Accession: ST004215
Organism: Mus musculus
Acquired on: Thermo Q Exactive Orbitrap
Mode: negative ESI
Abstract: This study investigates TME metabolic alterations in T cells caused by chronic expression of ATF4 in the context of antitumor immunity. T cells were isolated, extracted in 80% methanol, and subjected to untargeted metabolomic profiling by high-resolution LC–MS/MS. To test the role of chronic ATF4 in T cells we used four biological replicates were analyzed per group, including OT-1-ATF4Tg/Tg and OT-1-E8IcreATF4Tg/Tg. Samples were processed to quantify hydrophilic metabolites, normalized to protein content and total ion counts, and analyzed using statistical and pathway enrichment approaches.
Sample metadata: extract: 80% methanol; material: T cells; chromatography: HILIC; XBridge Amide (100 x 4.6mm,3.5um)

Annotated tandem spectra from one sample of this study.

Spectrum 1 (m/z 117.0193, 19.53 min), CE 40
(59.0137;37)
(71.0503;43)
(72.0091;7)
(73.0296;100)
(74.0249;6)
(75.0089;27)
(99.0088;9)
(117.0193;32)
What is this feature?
Ion formula C4H5O4-; adduct and structure open. Estimated probability 1.00.
Peaks: 117.0193 precursor | 99.0088 C4H3O3- (H2O lost) | 75.0089 C2H3O3- (C2H2O lost) | 73.0296 C3H5O2- (CO2 lost) | 59.0137 C2H3O2- (C2H2O2 lost)

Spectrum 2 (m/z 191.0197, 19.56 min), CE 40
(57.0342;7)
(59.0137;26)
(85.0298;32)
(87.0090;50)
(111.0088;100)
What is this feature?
[M-H]-, C6H8O7, O=C(O)CC(O)(CC(=O)O)C(=O)O, Citric acid [level 2].
Peaks: 111.0088 C5H3O3- (CH4O4 lost) | 87.0090 C3H3O3- (C3H4O4 lost) | 85.0298 C4H5O2- (C2H2O5 lost) | 59.0137 C2H3O2- acetate or sugar cross-ring ion | 57.0342 C3H5O- (C3H2O6 lost)

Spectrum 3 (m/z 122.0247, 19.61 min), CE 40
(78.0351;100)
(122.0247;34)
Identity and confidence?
Likely formula C6H5NO2 ([M-H]-, ion C6H4NO2-). Class: Pyridines and derivatives. Estimated probability 0.99.
Ranked candidates for C6H5NO2 [M-H]-: nicotinic acid, O=C(O)c1cccnc1: 18% | Isonicotinic acid, O=C(O)c1ccncc1: 10% | something else: 72%
Peaks: 122.0247 precursor | 78.0351 C5H4N- (CO2 lost)

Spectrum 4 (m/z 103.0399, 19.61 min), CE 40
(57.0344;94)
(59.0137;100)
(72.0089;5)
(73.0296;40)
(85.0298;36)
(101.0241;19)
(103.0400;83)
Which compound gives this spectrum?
Ion formula C4H7O3-; adduct and structure open. Estimated probability 1.00.
Peaks: 103.0400 precursor | 85.0298 C4H5O2- (H2O lost) | 73.0296 C3H5O2- (CH2O lost) | 59.0137 C2H3O2- (C2H4O lost) | 57.0344 C3H5O- (CH2O2 lost)

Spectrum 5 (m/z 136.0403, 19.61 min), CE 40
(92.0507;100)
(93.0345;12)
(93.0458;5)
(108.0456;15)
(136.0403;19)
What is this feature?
Likely formula C7H7NO2 ([M-H]-, ion C7H6NO2-). Estimated probability 0.98.
Ranked candidates for C7H7NO2 [M-H]-: 2-Aminobenzoic acid, Nc1ccccc1C(=O)O: 5% | N-hydroxy-N-phenylformamide, O=CN(O)c1ccccc1: 3% | 4-aminobenzoic acid, Nc1ccc(C(=O)O)cc1: 3% | something else: 89%
Peaks: 136.0403 precursor | 108.0456 C6H6NO- (CO lost) | 93.0345 C6H5O- (HNCO lost) | 92.0507 C6H6N- (CO2 lost)

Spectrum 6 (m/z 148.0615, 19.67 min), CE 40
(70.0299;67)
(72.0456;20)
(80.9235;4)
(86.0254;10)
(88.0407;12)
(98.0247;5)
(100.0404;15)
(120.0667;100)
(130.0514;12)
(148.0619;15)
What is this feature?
Ion formula C5H10NO4-; adduct and structure open. Estimated probability 1.00.
Peaks: 148.0619 precursor | 130.0514 C5H8NO3- (H2O lost) | 120.0667 C4H10NO3- (CO lost) | 100.0404 C4H6NO2- (CH4O2 lost) | 98.0247 C4H4NO2- (CH6O2 lost) | 88.0407 C3H6NO2- (C2H4O2 lost) | 86.0254 C3H4NO2- (C2H6O2 lost) | 72.0456 C3H6NO- (C2H4O3 lost) | 70.0299 C3H4NO- (C2H6O3 lost)

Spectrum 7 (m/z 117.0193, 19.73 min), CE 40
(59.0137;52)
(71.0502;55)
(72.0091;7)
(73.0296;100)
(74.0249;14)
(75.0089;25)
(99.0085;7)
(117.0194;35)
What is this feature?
Ion formula C4H5O4-; adduct and structure open. Estimated probability 1.00.
Peaks: 117.0194 precursor | 99.0085 C4H3O3- (H2O lost) | 75.0089 C2H3O3- (C2H2O lost) | 73.0296 C3H5O2- (CO2 lost) | 59.0137 C2H3O2- (C2H2O2 lost)

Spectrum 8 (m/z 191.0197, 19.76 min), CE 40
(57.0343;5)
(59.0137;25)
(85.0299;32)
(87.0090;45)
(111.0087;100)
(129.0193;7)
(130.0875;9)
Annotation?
[M-H]-, C6H8O7, O=C(O)CC(O)(CC(=O)O)C(=O)O, Citric acid [level 2].
Peaks: 129.0193 C5H5O4- (CH2O3 lost) | 111.0087 C5H3O3- (CH4O4 lost) | 87.0090 C3H3O3- (C3H4O4 lost) | 85.0299 C4H5O2- (C2H2O5 lost) | 59.0137 C2H3O2- acetate or sugar cross-ring ion | 57.0343 C3H5O- (C3H2O6 lost)

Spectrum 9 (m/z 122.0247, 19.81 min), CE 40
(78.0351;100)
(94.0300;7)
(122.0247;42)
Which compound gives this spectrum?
Likely formula C6H5NO2 ([M-H]-, ion C6H4NO2-). Estimated probability 0.97.
Ranked candidates for C6H5NO2 [M-H]-: nicotinic acid, O=C(O)c1cccnc1: 36% | Isonicotinic acid, O=C(O)c1ccncc1: 5% | Picolinic acid, O=C(O)c1ccccn1: 3% | something else: 56%
Peaks: 122.0247 precursor | 94.0300 C5H4NO- (CO lost) | 78.0351 C5H4N- (CO2 lost)

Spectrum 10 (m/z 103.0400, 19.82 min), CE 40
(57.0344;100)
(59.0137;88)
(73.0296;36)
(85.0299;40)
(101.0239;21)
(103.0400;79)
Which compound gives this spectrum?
Ion formula C4H7O3-; adduct and structure open. Estimated probability 1.00.
Peaks: 103.0400 precursor | 85.0299 C4H5O2- (H2O lost) | 73.0296 C3H5O2- (CH2O lost) | 59.0137 C2H3O2- (C2H4O lost) | 57.0344 C3H5O- (CH2O2 lost)

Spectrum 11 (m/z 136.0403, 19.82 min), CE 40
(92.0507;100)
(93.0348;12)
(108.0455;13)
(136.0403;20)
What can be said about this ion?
Likely formula C7H7NO2 ([M-H]-, ion C7H6NO2-). Estimated probability 0.98.
Ranked candidates for C7H7NO2 [M-H]-: 2-Aminobenzoic acid, Nc1ccccc1C(=O)O: 5% | N-hydroxy-N-phenylformamide, O=CN(O)c1ccccc1: 3% | 4-aminobenzoic acid, Nc1ccc(C(=O)O)cc1: 3% | something else: 89%
Peaks: 136.0403 precursor | 108.0455 C6H6NO- (CO lost) | 93.0348 C6H5O- (HNCO lost) | 92.0507 C6H6N- (CO2 lost)

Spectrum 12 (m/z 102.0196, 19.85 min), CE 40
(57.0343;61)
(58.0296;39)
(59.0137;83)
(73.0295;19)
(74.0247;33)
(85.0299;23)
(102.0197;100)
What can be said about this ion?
Likely formula C3H5NO3 ([M-H]-, ion C3H4NO3-). Estimated probability 0.97.
Ranked candidates for C3H5NO3 [M-H]-: N-formyl-N-hydroxyacetamide, CC(=O)N(O)C=O: 15% | N-formylglycine, O=CNCC(=O)O: 9% | 3-hydroxy-2-oxopropanamide, NC(=O)C(=O)CO (in silico): 3% | something else: 73%
Peaks: 102.0197 precursor | 74.0247 C2H4NO2- (CO lost) | 59.0137 C2H3O2- (HNCO lost) | 58.0296 C2H4NO- (CO2 lost)

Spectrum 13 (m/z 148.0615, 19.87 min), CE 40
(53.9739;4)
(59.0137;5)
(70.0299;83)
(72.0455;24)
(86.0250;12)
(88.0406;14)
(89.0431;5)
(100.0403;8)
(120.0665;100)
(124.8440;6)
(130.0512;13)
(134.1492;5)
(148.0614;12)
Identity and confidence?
Ion formula C5H10NO4-; adduct and structure open. Estimated probability 1.00.
Peaks: 148.0614 precursor | 130.0512 C5H8NO3- (H2O lost) | 120.0665 C4H10NO3- (CO lost) | 100.0403 C4H6NO2- (CH4O2 lost) | 88.0406 C3H6NO2- (C2H4O2 lost) | 86.0250 C3H4NO2- (C2H6O2 lost) | 72.0455 C3H6NO- (C2H4O3 lost) | 70.0299 C3H4NO- (C2H6O3 lost) | 59.0137 C2H3O2- (C3H7NO2 lost)

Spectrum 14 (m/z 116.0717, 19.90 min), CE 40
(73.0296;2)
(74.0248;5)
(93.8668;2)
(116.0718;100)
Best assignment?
Ion formula C5H10NO2-; adduct and structure open. Estimated probability 0.99.
Peaks: 116.0718 precursor | 74.0248 C2H4NO2- (C3H6 lost) | 73.0296 C3H5O2- (C2H5N lost)

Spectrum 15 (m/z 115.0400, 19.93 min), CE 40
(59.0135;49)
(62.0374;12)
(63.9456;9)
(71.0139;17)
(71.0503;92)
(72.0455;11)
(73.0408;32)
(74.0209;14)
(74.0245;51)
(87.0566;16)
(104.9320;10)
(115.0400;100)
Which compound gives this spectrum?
Likely formula C5H8O3 ([M-H]-, ion C5H7O3-). Estimated probability 0.99.
Ranked candidates for C5H8O3 [M-H]-: 5-oxopentanoate, O=CCCCC(=O)O: 35% | something else: 65%
Peaks: 115.0400 precursor | 71.0503 C4H7O- (CO2 lost) | 71.0139 C3H3O2- (C2H4O lost) | 59.0135 C2H3O2- (C3H4O lost)

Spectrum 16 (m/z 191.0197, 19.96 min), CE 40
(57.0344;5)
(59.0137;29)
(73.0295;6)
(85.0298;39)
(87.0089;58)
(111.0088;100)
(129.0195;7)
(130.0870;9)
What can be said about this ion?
Putatively Citric acid (C6H8O7, [M-H]-): O=C(O)CC(O)(CC(=O)O)C(=O)O.
Peaks: 129.0195 C5H5O4- (CH2O3 lost) | 111.0088 C5H3O3- (CH4O4 lost) | 87.0089 C3H3O3- (C3H4O4 lost) | 85.0298 C4H5O2- (C2H2O5 lost) | 59.0137 C2H3O2- acetate or sugar cross-ring ion | 57.0344 C3H5O- (C3H2O6 lost)

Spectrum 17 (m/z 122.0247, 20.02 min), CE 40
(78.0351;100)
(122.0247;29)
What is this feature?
Likely formula C6H5NO2 ([M-H]-, ion C6H4NO2-). Estimated probability 0.93.
Ranked candidates for C6H5NO2 [M-H]-: nicotinic acid, O=C(O)c1cccnc1: 41% | Isonicotinic acid, O=C(O)c1ccncc1: 13% | 5-cyanopenta-2,4-dienoic acid, N#CC=CC=CC(=O)O: 3% | something else: 43%
Peaks: 122.0247 precursor | 78.0351 C5H4N- (CO2 lost)

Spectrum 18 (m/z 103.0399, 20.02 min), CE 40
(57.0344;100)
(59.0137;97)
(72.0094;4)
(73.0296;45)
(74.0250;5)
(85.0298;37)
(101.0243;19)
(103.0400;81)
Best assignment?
Ion formula C4H7O3-; adduct and structure open. Estimated probability 1.00.
Peaks: 103.0400 precursor | 85.0298 C4H5O2- (H2O lost) | 73.0296 C3H5O2- (CH2O lost) | 59.0137 C2H3O2- (C2H4O lost) | 57.0344 C3H5O- (CH2O2 lost)

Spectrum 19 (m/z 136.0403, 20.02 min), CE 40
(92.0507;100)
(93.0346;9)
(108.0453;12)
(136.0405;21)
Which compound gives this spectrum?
Likely formula C7H7NO2 ([M-H]-, ion C7H6NO2-). Estimated probability 0.98.
Ranked candidates for C7H7NO2 [M-H]-: 2-Aminobenzoic acid, Nc1ccccc1C(=O)O: 5% | N-hydroxy-N-phenylformamide, O=CN(O)c1ccccc1: 3% | 4-aminobenzoic acid, Nc1ccc(C(=O)O)cc1: 3% | something else: 89%
Peaks: 136.0405 precursor | 108.0453 C6H6NO- (CO lost) | 93.0346 C6H5O- (HNCO lost) | 92.0507 C6H6N- (CO2 lost)

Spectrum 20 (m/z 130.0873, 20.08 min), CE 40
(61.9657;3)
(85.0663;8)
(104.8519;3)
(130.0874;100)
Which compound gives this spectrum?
Ion formula C6H12NO2-; adduct and structure open. Estimated probability 1.00.
Peaks: 130.0874 precursor | 85.0663 C5H9O- (CH3NO lost)

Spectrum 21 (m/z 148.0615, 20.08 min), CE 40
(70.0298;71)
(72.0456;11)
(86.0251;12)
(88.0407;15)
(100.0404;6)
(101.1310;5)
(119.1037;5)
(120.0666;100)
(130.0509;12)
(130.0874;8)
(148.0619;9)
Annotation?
Ion formula C5H10NO4-; adduct and structure open. Estimated probability 1.00.
Peaks: 148.0619 precursor | 130.0509 C5H8NO3- (H2O lost) | 120.0666 C4H10NO3- (CO lost) | 100.0404 C4H6NO2- (CH4O2 lost) | 88.0407 C3H6NO2- (C2H4O2 lost) | 86.0251 C3H4NO2- (C2H6O2 lost) | 72.0456 C3H6NO- (C2H4O3 lost) | 70.0298 C3H4NO- (C2H6O3 lost)

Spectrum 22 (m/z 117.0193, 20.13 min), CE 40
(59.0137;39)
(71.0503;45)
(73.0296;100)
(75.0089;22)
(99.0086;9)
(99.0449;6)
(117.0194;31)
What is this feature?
Ion formula C4H5O4-; adduct and structure open. Estimated probability 1.00.
Peaks: 117.0194 precursor | 99.0086 C4H3O3- (H2O lost) | 75.0089 C2H3O3- (C2H2O lost) | 73.0296 C3H5O2- (CO2 lost) | 59.0137 C2H3O2- (C2H2O2 lost)
